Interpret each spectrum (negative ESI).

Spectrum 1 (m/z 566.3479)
215.789	8
215.816	14
281.249	100	C18H33O2-
506.327	6	C25H49NO7P- (C2H4O2 lost)
Which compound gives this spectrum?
Lipid: LPC 18:1 (C26H52NO7P, [M+HCOO]-). Elutes at 192 s.

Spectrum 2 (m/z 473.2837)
205.160	4	C14H21O-
267.116	1	C14H20O3P-
385.359	1
452.981	1
457.255	1	C27H38O4P- (CH4 lost)
458.262	1	C27H39O4P-•
473.284	100	precursor
Best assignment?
Ion C28H42O4P-, likely [M-H]- of C28H43O4P; structure open. Elutes at 201 s.
Possible structures for C28H43O4P [M-H]- (probability): bis(2,4-ditert-butylphenyl) hydrogen phosphate, CC(C)(C)c1ccc(OP(=O)(O)Oc2ccc(C(C)(C)C)cc2C(C)(C)C)c(C(C)(C)C)c1 0.44; bis(3,5-ditert-butyl-4-hydroxyphenyl)phosphinic acid, CC(C)(C)c1cc(P(=O)(O)c2cc(C(C)(C)C)c(O)c(C(C)(C)C)c2)cc(C(C)(C)C)c1O 0.11; bis(3,5-ditert-butylphenyl) hydrogen phosphate, CC(C)(C)c1cc(OP(=O)(O)Oc2cc(C(C)(C)C)cc(C(C)(C)C)c2)cc(C(C)(C)C)c1 0.04; other 0.41

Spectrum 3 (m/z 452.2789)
78.958	7
125.872	12
126.880	24
196.037	9
255.233	100	C16H31O2- (C5H12NO5P lost)
379.091	8
452.273	6
Best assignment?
Level 3: LPE 16:0 | C21H44NO7P | [M-H]-. Elutes at 201 s.

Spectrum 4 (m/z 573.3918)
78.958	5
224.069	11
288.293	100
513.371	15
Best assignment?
Not annotated. Elutes at 205 s.

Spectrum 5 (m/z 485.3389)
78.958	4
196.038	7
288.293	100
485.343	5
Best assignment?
Unassigned. Elutes at 206 s.

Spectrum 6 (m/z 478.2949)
196.038	6	C5H11NO5P-
281.249	100	C18H33O2- (C5H12NO5P lost)
478.298	5	precursor
Identity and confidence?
Level 3: LPE 18:1 | C23H46NO7P | [M-H]-. Elutes at 207 s.

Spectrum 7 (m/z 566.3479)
78.958	5
215.802	17
224.069	10	C11H12O5-•
281.249	100	C18H33O2-
506.326	17	C25H49NO7P- (C2H4O2 lost)
Annotation?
LPC 18:1, C26H52NO7P, [M+HCOO]-; lysophosphatidylcholine by its class-specific fragments. Elutes at 214 s.

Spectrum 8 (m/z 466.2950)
78.958	32
140.011	6
162.838	5
164.835	31
168.042	13
196.038	9
269.249	100	C17H33O2- (C5H12NO5P lost)
377.247	9	C19H38O5P- (C3H7NO2 lost)
Annotation?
Level 3: LPE 17:0 | C22H46NO7P | [M-H]-. Elutes at 234 s.

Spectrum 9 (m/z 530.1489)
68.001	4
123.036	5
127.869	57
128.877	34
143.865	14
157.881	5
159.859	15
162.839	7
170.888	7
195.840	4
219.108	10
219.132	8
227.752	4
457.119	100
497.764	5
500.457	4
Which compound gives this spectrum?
Not annotated. Elutes at 239 s.

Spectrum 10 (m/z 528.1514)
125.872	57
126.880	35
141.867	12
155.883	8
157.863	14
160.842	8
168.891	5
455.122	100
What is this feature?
Unknown. Elutes at 240 s.

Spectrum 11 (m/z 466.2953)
78.958	6
125.873	9
140.011	4
162.839	44
196.038	11	C5H11NO5P-
269.249	100	C17H33O2- (C5H12NO5P lost)
393.104	10
466.297	7	precursor
Which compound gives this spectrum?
Fragments are those of a lysophosphatidylethanolamine. Mass fits LPE 17:0, C22H46NO7P, as [M-H]-. Branching and the place of the chain on the backbone are not determined. Elutes at 257 s.

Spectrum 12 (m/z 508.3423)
78.958	5
215.239	6	C14H31O-
215.266	6
224.070	9	C7H15NO5P-
283.265	100	C18H35O2-
508.341	7	precursor
What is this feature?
Ion C25H51NO7P-, likely [M-H]- of C25H52NO7P; structure open. Class: Glycerophospholipids. Elutes at 270 s.
Possible structures for C25H52NO7P [M-H]- (probability): CCCCCCCCCCCCCCCCCC(=O)OCC(O)COP(=O)(O)OCCN(C)C 0.47; other 0.53

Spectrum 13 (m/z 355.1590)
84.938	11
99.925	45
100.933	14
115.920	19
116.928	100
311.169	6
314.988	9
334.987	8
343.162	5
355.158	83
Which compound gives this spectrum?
No annotation. Elutes at 347 s.

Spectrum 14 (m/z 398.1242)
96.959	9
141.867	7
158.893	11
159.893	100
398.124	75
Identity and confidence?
No annotation. Elutes at 359 s.

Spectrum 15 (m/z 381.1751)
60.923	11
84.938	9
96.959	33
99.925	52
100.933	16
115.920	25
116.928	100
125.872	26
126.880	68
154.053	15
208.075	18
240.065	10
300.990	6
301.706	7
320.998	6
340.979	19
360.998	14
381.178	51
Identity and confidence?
Unknown. Elutes at 360 s.

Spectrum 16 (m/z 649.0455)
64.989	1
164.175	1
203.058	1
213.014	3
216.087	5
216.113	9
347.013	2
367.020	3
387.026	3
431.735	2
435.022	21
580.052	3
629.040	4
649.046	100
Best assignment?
No annotation. Elutes at 367 s.

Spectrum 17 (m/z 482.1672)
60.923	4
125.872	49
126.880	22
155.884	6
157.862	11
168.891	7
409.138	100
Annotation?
Not annotated. Elutes at 385 s.

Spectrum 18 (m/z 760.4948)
60.921	10
61.987	6
78.958	6
168.043	5
275.202	44	C18H27O2-
277.218	100	C18H29O2-
452.019	5
701.995	6
What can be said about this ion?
Ion C43H71NO8P-, likely [M-H]- of C43H72NO8P; structure open. Class: Glycerophospholipids. Elutes at 436 s.
Possible structures for C43H72NO8P [M-H]- (probability): CCC=CCC=CCC=CCC=CCCCCC(=O)OC(COC(=O)CCCCCCCC=CCC=CCC=CCC)COP(=O)(O)OCCN(C)C 0.30; other 0.70

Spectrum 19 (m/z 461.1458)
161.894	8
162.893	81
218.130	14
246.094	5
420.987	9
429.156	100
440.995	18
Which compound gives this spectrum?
Unknown. Elutes at 445 s.

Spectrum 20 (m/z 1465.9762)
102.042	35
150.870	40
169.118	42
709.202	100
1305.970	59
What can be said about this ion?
Not annotated. Elutes at 456 s.

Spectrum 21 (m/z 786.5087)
58.905	8
78.958	17
219.121	43
257.228	11	C19H29-
275.203	26	C18H27O2-
277.218	100	C18H29O2-
301.219	46	C20H29O2-
303.235	23	C20H31O2-
What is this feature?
Ion C45H73NO8P-, likely [M-H]- of C45H74NO8P; structure open. Class: Glycerophospholipids. Elutes at 460 s.
Possible structures for C45H74NO8P [M-H]- (probability): CCC=CCC=CCC=CCC=CCC=CCCCC(=O)OC(COC(=O)CCCCC=CCC=CCC=CCCCCC)COP(=O)(O)OCCN(C)C 0.18; CCC=CCC=CCC=CCC=CCC=CCCCC(=O)OCC(COP(=O)(O)OCCN(C)C)OC(=O)CCCCCCCC=CCC=CCC=CCC 0.17; other 0.65

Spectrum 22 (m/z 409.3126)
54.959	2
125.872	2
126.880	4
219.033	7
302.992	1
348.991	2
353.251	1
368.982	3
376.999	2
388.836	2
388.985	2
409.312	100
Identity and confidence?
No annotation. Elutes at 461 s.

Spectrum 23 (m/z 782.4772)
60.930	46
62.900	14
78.958	35
196.040	21	C5H11NO5P-
298.319	14
301.218	100	C20H29O2-
301.711	21
314.278	14
327.232	19	C15H36O5P-
574.257	16
702.217	24
What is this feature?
PE 20:5_20:5, C45H70NO8P, [M-H]-; phosphatidylethanolamine by its class-specific fragments. Double-bond positions are not determined. Elutes at 465 s.

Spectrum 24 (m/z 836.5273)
59.013	10
60.927	19
74.961	8
78.958	37
83.059	9
168.042	22
224.070	17	C7H15NO5P-
225.847	9
257.229	24	C19H29-
283.244	25	C21H31-
301.218	100	C20H29O2-
301.255	13	C21H33O-
312.965	8
327.233	48	C15H36O5P-
701.754	13
What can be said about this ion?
Ion C49H75NO8P-, likely [M-H]- of C49H76NO8P; structure open. Class: Glycerophospholipids. Elutes at 474 s.
Possible structures for C49H76NO8P [M-H]- (probability): CCC=CCC=CCC=CCC=CCC=CCC=CCCC(=O)OC(COC(=O)CCCC=CCC=CCC=CCC=CCC=CCC)COP(=O)(O)OCCN(C)C 0.30; CCC=CCC=CCC=CCC=CCC=CCC=CCCC(=O)OCC(COP(=O)(O)OCCN(C)C)OC(=O)CCCC=CCC=CCC=CCC=CCC=CCC 0.25; other 0.45

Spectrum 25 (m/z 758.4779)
59.012	12
60.926	37
78.958	14
140.011	24	C2H7NO4P-
161.169	12
196.038	14	C5H11NO5P-
257.228	28	C19H29-
258.846	12
277.218	100	C18H29O2-
301.217	87	C20H29O2-
474.264	17	C23H41NO7P-
617.288	13
702.673	15
702.795	27
Annotation?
Level 3: PE 18:3_20:5 | C43H70NO8P | [M-H]-. Elutes at 476 s.

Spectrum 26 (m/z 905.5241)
78.958	70	O3P-
241.013	100	C6H10O8P-
283.108	33
303.235	83	C20H31O2-
702.773	51
905.517	45	precursor
Which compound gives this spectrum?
phosphatidylinositol; PI 20:4_20:4; C49H79O13P; [M-H]-. Elutes at 483 s.

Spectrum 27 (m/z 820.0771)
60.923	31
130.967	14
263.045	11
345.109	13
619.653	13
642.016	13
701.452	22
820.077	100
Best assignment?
Unknown. Elutes at 486 s.

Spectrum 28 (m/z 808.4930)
59.013	21
60.924	28
78.958	26
112.051	11
140.011	35	C6H4O4-•
196.038	19	C5H11NO5P-
257.229	27	C19H29-
268.085	13
273.853	12
283.245	41	C21H31-
301.218	100	C20H29O2-
301.277	12	C21H35N-•
327.232	59	C15H36O5P-
401.481	13
702.293	12
What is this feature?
[M-H]- of PE 20:5_22:6, C47H72NO8P (rule-based lipid annotation). Elutes at 487 s.

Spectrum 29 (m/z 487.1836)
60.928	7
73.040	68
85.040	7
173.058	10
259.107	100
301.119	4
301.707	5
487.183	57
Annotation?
No annotation. Elutes at 489 s.

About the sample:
Source: Danio rerio
Instrument: Thermo Q Exactive HF-X Orbitrap
Genotype: wild type
Method: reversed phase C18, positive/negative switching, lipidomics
Material: muscle
Time: 4 weeks
Sample: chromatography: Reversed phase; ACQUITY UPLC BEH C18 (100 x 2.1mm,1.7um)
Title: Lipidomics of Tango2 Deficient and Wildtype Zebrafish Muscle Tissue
